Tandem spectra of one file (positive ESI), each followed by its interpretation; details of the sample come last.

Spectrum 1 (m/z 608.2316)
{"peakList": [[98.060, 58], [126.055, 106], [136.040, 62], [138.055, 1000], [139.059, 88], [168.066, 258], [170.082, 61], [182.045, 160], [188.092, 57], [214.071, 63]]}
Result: Ion formula C24H38N3O15+; adduct and structure open. Estimated probability 0.97. Observed at 0.4 min.
Annotated peaks: m/z 98.060 C5H8NO+; m/z 126.055 C6H8NO2+; m/z 136.040 C7H6NO2+; m/z 138.055 C7H8NO2+; m/z 168.066 C8H10NO3+; m/z 170.082 C8H12NO3+; m/z 182.045 C8H8NO4+; m/z 188.092 C8H14NO4+; m/z 214.071 C9H12NO5+

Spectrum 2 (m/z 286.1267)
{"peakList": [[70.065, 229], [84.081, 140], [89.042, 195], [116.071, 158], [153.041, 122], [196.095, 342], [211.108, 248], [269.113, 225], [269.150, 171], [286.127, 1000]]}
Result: Ion formula C11H21NNaO6+; adduct and structure open. This ion alone may not settle the call. Estimated probability 0.95. Observed at 0.4 min.
Annotated peaks: m/z 70.065 C4H8N+; m/z 84.081 C5H10N+; m/z 116.071 C5H10NO2+; m/z 196.095 C8H15NNaO3+ (C3H6O3 lost); m/z 286.127 C11H21NNaO6+ (precursor)

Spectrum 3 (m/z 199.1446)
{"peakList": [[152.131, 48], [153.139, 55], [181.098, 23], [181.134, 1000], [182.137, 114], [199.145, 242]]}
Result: Best ion formula, uncertain: C10H19N2O2+. Estimated probability 0.85. Observed at 0.4 min.
Annotated peaks: m/z 153.139 C9H17N2+ (CH2O2 lost); m/z 181.134 C10H17N2O+ (H2O lost); m/z 199.145 C10H19N2O2+ (precursor)

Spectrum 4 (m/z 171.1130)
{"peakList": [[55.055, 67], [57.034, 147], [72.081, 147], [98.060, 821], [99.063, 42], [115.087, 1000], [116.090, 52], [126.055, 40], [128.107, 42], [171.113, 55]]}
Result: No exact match. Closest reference: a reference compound, CCC(=O)NCCCCCNC(C)=O ([M+H]+ 201.1598), shifted by -30.0470 (-C2H6). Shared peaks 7, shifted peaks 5. Ion C8H15N2O2+, neutral C8H14N2O2. The scaffold is a hypothesis. Observed at 0.5 min.
Annotated peaks: m/z 57.034 C3H5O+; m/z 72.081 C4H10N+ (C4H5NO2 lost); m/z 98.060 C5H8NO+ (C3H7NO lost); m/z 115.087 C5H11N2O+ (C3H4O lost); m/z 128.107 C7H14NO+ (HNCO lost); m/z 171.113 C8H15N2O2+ (precursor)

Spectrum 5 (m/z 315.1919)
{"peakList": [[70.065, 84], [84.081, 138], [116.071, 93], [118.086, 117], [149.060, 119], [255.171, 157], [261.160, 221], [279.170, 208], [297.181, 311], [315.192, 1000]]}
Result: Best ion formula, uncertain: C15H27N2O5+. Estimated probability 0.63. Observed at 0.5 min.
Annotated peaks: m/z 70.065 C4H8N+; m/z 84.081 C5H10N+; m/z 116.071 C5H10NO2+; m/z 118.086 C5H12NO2+; m/z 149.060 C9H9O2+; m/z 255.171 C13H23N2O3+ (C2H4O2 lost); m/z 261.160 C15H21N2O2+ (3 H2O lost); m/z 279.170 C15H23N2O3+ (2 H2O lost); m/z 297.181 C15H25N2O4+ (H2O lost); m/z 315.192 C15H27N2O5+ (precursor)

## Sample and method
Organism: Homo sapiens
Instrument: Q Exactive
Study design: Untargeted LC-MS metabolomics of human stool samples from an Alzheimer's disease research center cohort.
Sample metadata: material: stool
Project: U19 Stanford ADRC Samples
Tags: metabolomics, stool samples
Accession: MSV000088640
